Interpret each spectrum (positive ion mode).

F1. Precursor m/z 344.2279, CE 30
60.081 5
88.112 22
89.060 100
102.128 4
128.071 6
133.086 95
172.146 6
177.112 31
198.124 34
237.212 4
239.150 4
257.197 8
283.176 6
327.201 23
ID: Ion formula C14H34NO8+; adduct and structure open. RT 40 s.
Peaks: 89.060 = C4H9O2+ | 133.086 = C6H13O3+ | 177.112 = C8H17O4+ | 327.201 = C14H31O8+

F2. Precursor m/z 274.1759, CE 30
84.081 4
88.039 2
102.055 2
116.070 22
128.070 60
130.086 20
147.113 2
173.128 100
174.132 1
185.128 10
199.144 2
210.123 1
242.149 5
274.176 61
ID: Ion formula probably C12H24N3O4+. RT 48 s.
Peaks: 84.081 = C5H10N+ | 116.070 = C5H10NO2+ | 128.070 = C6H10NO2+ | 130.086 = C6H12NO2+ | 173.128 = C8H17N2O2+ | 185.128 = C9H17N2O2+ | 242.149 = C11H20N3O3+ | 274.176 = C12H24N3O4+ (precursor)

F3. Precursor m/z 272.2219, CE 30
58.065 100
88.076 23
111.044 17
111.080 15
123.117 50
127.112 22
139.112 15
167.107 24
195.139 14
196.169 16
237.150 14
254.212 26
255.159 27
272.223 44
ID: Ion formula C15H30NO3+; adduct and structure open. RT 52 s.
Peaks: 58.065 = C3H8N+ | 88.076 = C4H10NO+ | 111.044 = C6H7O2+ | 111.080 = C7H11O+ | 123.117 = C9H15+ | 127.112 = C8H15O+ | 139.112 = C9H15O+ | 196.169 = C12H22NO+ | 254.212 = C15H28NO2+ | 272.223 = C15H30NO3+ (precursor)

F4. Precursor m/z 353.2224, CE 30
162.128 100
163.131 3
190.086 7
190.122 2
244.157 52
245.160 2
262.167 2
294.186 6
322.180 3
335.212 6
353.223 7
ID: Ion formula C22H29N2O2+; adduct and structure open. RT 55 s.
Peaks: 162.128 = C11H16N+ | 190.086 = C11H12NO2+ | 244.157 = C15H20N2O+• | 294.186 = C20H24NO+ | 335.212 = C22H27N2O+ | 353.223 = C22H29N2O2+ (precursor)

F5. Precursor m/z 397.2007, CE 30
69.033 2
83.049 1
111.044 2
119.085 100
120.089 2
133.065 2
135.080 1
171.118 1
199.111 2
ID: Ion formula C24H29O5+; adduct and structure open. RT 70 s.
Peaks: 119.085 = C9H11+

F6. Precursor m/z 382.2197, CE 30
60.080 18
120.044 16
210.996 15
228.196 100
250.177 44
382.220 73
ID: Ion formula C18H33NNaO6+; adduct and structure open. This ion alone may not settle the call. RT 48 s.
Peaks: 60.080 = C3H10N+ | 120.044 = C7H6NO+ | 228.196 = C13H26NO2+ | 250.177 = C13H25NNaO2+ | 382.220 = C18H33NNaO6+ (precursor)

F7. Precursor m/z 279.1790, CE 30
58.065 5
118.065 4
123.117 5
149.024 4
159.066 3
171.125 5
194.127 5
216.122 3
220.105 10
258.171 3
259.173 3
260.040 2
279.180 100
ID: Ion formula C12H24N4NaO2+; adduct and structure open. This ion alone may not settle the call. RT 46 s.
Peaks: 58.065 = C3H8N+ | 118.065 = C8H8N+ | 123.117 = C9H15+ | 220.105 = C9H15N3NaO2+ | 279.180 = C12H24N4NaO2+ (precursor)

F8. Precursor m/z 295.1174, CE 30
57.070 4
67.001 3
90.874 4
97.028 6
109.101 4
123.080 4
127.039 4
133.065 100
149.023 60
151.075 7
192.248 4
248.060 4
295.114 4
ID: Ion formula C15H19O6+; adduct and structure open. RT 67 s.
Peaks: 57.070 = C4H9+ | 97.028 = C5H5O2+ | 109.101 = C8H13+ | 127.039 = C6H7O3+ | 133.065 = C9H9O+ | 149.023 = C8H5O3+ | 151.075 = C9H11O2+ | 295.114 = C15H19O6+ (precursor)

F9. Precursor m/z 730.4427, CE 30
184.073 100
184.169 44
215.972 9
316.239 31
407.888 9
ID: Precursor ion composition C41H65NO8P+; no structure assigned. RT 60 s.
Peaks: 184.073 = C5H15NO4P+ | 184.169 = C11H22NO+

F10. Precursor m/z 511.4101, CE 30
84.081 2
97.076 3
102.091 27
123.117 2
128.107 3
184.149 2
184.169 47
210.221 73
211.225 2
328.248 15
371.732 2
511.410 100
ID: Precursor ion composition C29H55N2O5+; no structure assigned. RT 54 s.
Peaks: 97.076 = C5H9N2+ | 102.091 = C5H12NO+ | 184.169 = C11H22NO+ | 210.221 = C14H28N+ | 328.248 = C18H34NO4+ | 511.410 = C29H55N2O5+ (precursor)

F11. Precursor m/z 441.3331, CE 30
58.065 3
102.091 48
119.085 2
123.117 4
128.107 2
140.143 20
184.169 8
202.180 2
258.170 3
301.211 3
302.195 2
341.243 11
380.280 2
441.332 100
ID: Ion C24H45N2O5+, likely [M+H]+ of C24H44N2O5; structure open. RT 43 s.
Peaks: 58.065 = C3H8N+ | 102.091 = C5H12NO+ | 119.085 = C9H11+ | 123.117 = C9H15+ | 128.107 = C7H14NO+ | 140.143 = C9H18N+ | 184.169 = C11H22NO+ | 202.180 = C11H24NO2+ | 258.170 = C13H24NO4+ | 301.211 = C15H29N2O4+ | 302.195 = C15H28NO5+ | 341.243 = C18H33N2O4+ | 380.280 = C22H38NO4+ | 441.332 = C24H45N2O5+ (precursor)
Structure candidates for C24H44N2O5 [M+H]+, most likely first: CC1(C)CC(OC(=O)CCC(=O)OC2CC(C)(C)N(CCO)C(C)(C)C2)CC(C)(C)N1 (in silico): 12% | something else: 88%

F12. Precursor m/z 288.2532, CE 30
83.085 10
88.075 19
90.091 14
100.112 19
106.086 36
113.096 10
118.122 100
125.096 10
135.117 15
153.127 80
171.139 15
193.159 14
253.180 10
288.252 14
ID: Ion formula probably C16H34NO3+. RT 58 s.
Peaks: 83.085 = C6H11+ | 88.075 = C4H10NO+ | 90.091 = C4H12NO+ | 100.112 = C6H14N+ | 106.086 = C4H12NO2+ | 113.096 = C7H13O+ | 118.122 = C6H16NO+ | 125.096 = C8H13O+ | 135.117 = C10H15+ | 153.127 = C10H17O+ | 171.139 = C10H19O2+ | 193.159 = C13H21O+ | 288.252 = C16H34NO3+ (precursor)

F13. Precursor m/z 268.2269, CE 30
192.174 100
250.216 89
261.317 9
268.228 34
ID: Ion formula C16H30NO2+; adduct and structure open. RT 70 s.
Peaks: 192.174 = C13H22N+ | 250.216 = C16H28NO+ | 268.228 = C16H30NO2+ (precursor)

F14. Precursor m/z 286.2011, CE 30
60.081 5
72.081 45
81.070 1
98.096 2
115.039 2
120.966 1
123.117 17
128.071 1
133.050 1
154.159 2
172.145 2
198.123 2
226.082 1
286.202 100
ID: Ion formula C15H28NO4+; adduct and structure open. RT 44 s.
Peaks: 60.081 = C3H10N+ | 72.081 = C4H10N+ | 98.096 = C6H12N+ | 123.117 = C9H15+ | 154.159 = C10H20N+ | 286.202 = C15H28NO4+ (precursor)

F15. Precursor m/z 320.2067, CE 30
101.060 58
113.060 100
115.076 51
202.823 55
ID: Ion formula C15H30NO6+; adduct and structure open. RT 3 s.
Peaks: 101.060 = C5H9O2+ | 113.060 = C6H9O2+ | 115.076 = C6H11O2+

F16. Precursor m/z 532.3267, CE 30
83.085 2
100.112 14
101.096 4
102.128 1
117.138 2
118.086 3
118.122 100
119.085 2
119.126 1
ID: Ion formula probably C30H46NO7+. This ion alone may not settle the call. RT 42 s.
Peaks: 100.112 = C6H14N+ | 118.122 = C6H16NO+

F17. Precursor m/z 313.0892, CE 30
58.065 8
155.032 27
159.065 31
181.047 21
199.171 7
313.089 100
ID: Ion C12H18NaO8+, likely [M+Na]+ of C12H18O8; structure open. RT 48 s.
Peaks: 155.032 = C5H8NaO4+ | 159.065 = C7H11O4+ | 181.047 = C7H10NaO4+ | 313.089 = C12H18NaO8+ (precursor)
Structure candidates for C12H18O8 [M+Na]+, most likely first: COC(=O)CCC(=O)OCCOC(=O)CCC(=O)OC: 17% | 2-(2-acetyloxypropanoyloxy)ethyl 2-acetyloxypropanoate, CC(=O)OC(C)C(=O)OCCOC(=O)C(C)OC(C)=O: 11% | 2,3-diacetyloxypropyl 2-acetyloxypropanoate, CC(=O)OCC(COC(=O)C(C)OC(C)=O)OC(C)=O: 10% | 2-(3-acetyloxypropanoyloxy)ethyl 3-acetyloxypropanoate, CC(=O)OCCC(=O)OCCOC(=O)CCOC(C)=O: 9% | something else: 53%

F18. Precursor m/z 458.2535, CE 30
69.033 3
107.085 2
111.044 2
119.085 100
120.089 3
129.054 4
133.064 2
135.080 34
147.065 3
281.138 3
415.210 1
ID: Precursor ion composition C26H36NO6+; no structure assigned. RT 73 s.
Peaks: 119.085 = C9H11+ | 129.054 = C6H9O3+ | 135.080 = C9H11O+

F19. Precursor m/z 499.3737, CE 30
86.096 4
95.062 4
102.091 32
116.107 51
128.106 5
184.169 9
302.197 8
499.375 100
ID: Ion C27H51N2O6+, likely [M+H]+ of C27H50N2O6; structure open. RT 52 s.
Peaks: 86.096 = C5H12N+ | 102.091 = C5H12NO+ | 116.107 = C6H14NO+ | 128.106 = C7H14NO+ | 184.169 = C11H22NO+ | 499.375 = C27H51N2O6+ (precursor)

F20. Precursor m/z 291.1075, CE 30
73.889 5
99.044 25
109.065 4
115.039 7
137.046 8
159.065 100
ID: Ion C12H19O8+, likely [M+H]+ of C12H18O8; structure open. RT 40 s.
Peaks: 99.044 = C5H7O2+ | 109.065 = C7H9O+ | 115.039 = C5H7O3+ | 159.065 = C7H11O4+

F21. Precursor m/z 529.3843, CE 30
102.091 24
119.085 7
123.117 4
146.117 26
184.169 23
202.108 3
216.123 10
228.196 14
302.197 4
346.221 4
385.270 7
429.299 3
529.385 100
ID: Ion formula C28H53N2O7+; adduct and structure open. RT 49 s.
Peaks: 102.091 = C5H12NO+ | 119.085 = C9H11+ | 123.117 = C9H15+ | 146.117 = C7H16NO2+ | 184.169 = C11H22NO+ | 202.108 = C9H16NO4+ | 216.123 = C10H18NO4+ | 228.196 = C13H26NO2+ | 346.221 = C17H32NO6+ | 429.299 = C27H41O4+ | 529.385 = C28H53N2O7+ (precursor)

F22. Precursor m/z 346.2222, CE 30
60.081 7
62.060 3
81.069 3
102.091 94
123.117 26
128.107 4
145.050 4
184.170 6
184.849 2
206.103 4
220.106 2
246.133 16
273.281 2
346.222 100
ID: Ion formula C17H32NO6+; adduct and structure open. RT 45 s.
Peaks: 60.081 = C3H10N+ | 102.091 = C5H12NO+ | 123.117 = C9H15+ | 128.107 = C7H14NO+ | 145.050 = C6H9O4+ | 184.170 = C11H22NO+ | 206.103 = C8H16NO5+ | 246.133 = C11H20NO5+ | 346.222 = C17H32NO6+ (precursor)

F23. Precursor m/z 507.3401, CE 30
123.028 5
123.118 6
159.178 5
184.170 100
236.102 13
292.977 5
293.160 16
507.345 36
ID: Ion C26H48N2NaO6+, likely [M+Na]+ of C26H48N2O6; structure open. This ion alone may not settle the call. RT 49 s.
Peaks: 123.028 = C3H7O5+ | 123.118 = C9H15+ | 184.170 = C11H22NO+ | 507.345 = C26H48N2NaO6+ (precursor)

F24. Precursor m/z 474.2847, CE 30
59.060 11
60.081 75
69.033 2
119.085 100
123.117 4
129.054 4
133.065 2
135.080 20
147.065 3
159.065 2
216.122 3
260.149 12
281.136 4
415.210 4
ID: Ion formula probably C27H40NO6+. RT 48 s.
Peaks: 60.081 = C3H10N+ | 119.085 = C9H11+ | 135.080 = C9H11O+ | 260.149 = C12H22NO5+ | 415.210 = C24H31O6+

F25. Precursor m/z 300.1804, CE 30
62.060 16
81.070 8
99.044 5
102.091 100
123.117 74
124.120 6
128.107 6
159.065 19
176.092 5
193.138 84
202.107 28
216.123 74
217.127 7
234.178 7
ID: Ion formula C15H26NO5+; adduct and structure open. RT 54 s.
Peaks: 62.060 = C2H8NO+ | 81.070 = C6H9+ | 99.044 = C5H7O2+ | 102.091 = C5H12NO+ | 123.117 = C9H15+ | 128.107 = C7H14NO+ | 159.065 = C7H11O4+ | 176.092 = C7H14NO4+ | 202.107 = C9H16NO4+ | 216.123 = C10H18NO4+

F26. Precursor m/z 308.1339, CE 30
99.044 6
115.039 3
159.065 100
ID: Ion C12H22NO8+, likely [M+NH4]+ of C12H18O8; structure open. RT 39 s.
Peaks: 99.044 = C5H7O2+ | 159.065 = C7H11O4+
Structure candidates for C12H18O8 [M+NH4]+, most likely first: 2,3-diacetyloxypropyl 2-acetyloxypropanoate, CC(=O)OCC(COC(=O)C(C)OC(C)=O)OC(C)=O: 11% | 2-(3-acetyloxypropanoyloxy)ethyl 3-acetyloxypropanoate, CC(=O)OCCC(=O)OCCOC(=O)CCOC(C)=O: 8% | CC(=O)OCC(COC(C)=O)OC(=O)C(C)OC(C)=O (in silico): 3% | 5-(1,3-diacetyloxypropan-2-yloxy)-5-oxopentanoic acid, CC(=O)OCC(COC(C)=O)OC(=O)CCCC(=O)O: 3% | something else: 75%

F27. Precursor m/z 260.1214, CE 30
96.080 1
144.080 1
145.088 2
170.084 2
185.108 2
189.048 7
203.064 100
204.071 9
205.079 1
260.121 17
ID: Level 4: C14H18N3S+. RT 71 s.
Peaks: 189.048 = C10H9N2S+ | 203.064 = C11H11N2S+ | 260.121 = C14H18N3S+ (precursor)

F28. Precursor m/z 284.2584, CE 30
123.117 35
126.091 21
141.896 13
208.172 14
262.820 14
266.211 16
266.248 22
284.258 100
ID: Ion formula C17H34NO2+; adduct and structure open. RT 51 s.
Peaks: 123.117 = C9H15+ | 126.091 = C7H12NO+ | 266.248 = C17H32NO+ | 284.258 = C17H34NO2+ (precursor)

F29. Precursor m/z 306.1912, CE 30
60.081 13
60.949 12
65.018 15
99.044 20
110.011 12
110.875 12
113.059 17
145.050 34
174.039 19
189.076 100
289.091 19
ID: Ion formula C14H28NO6+; adduct and structure open. RT 40 s.
Peaks: 99.044 = C5H7O2+ | 113.059 = C6H9O2+ | 145.050 = C6H9O4+ | 189.076 = C8H13O5+

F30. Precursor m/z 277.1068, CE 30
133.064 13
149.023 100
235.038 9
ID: Ion formula C15H17O5+; adduct and structure open. RT 69 s.
Peaks: 133.064 = C9H9O+ | 149.023 = C8H5O3+

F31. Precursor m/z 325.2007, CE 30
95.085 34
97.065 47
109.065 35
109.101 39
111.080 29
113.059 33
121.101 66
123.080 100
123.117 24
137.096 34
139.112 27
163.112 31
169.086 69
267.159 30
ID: Ion formula C18H29O5+; adduct and structure open. RT 5 s.
Peaks: 95.085 = C7H11+ | 97.065 = C6H9O+ | 109.065 = C7H9O+ | 109.101 = C8H13+ | 111.080 = C7H11O+ | 113.059 = C6H9O2+ | 121.101 = C9H13+ | 123.080 = C8H11O+ | 123.117 = C9H15+ | 137.096 = C9H13O+ | 139.112 = C9H15O+ | 163.112 = C11H15O+ | 169.086 = C9H13O3+ | 267.159 = C15H23O4+

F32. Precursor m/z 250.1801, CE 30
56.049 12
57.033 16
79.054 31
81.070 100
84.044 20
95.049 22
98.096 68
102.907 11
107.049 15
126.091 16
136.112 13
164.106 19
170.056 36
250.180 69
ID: Ion C15H24NO2+, likely [M+H]+ of C15H23NO2; structure open. Class: Phenol ethers. RT 56 s.
Peaks: 56.049 = C3H6N+ | 57.033 = C3H5O+ | 79.054 = C6H7+ | 81.070 = C6H9+ | 84.044 = C4H6NO+ | 95.049 = C6H7O+ | 98.096 = C6H12N+ | 107.049 = C7H7O+ | 126.091 = C7H12NO+ | 136.112 = C9H14N+ | 164.106 = C10H14NO+ | 250.180 = C15H24NO2+ (precursor)

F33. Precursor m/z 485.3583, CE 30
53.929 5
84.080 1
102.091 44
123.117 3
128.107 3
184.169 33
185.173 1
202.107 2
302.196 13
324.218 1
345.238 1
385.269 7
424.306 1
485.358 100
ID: Ion formula C26H49N2O6+; adduct and structure open. RT 47 s.
Peaks: 102.091 = C5H12NO+ | 123.117 = C9H15+ | 128.107 = C7H14NO+ | 184.169 = C11H22NO+ | 202.107 = C9H16NO4+ | 302.196 = C15H28NO5+ | 385.269 = C20H37N2O5+ | 485.358 = C26H49N2O6+ (precursor)

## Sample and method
Source: Caenorhabditis elegans
Instrument: Thermo Orbitrap ID-X Tribrid
Sample: method: positive mode lipidomics, C18; material: whole worms (day 1 adults); genotype: osm-8(dr170) ptr-23(dr180) double mutant; medium: NGM plates with OP50, 51 mM NaCl; time: day 1 adult; chromatography: Reversed phase; Thermo Accucore Vanquish C18+ UHPLC (100 x 2.1mm, 1.5um)
Study: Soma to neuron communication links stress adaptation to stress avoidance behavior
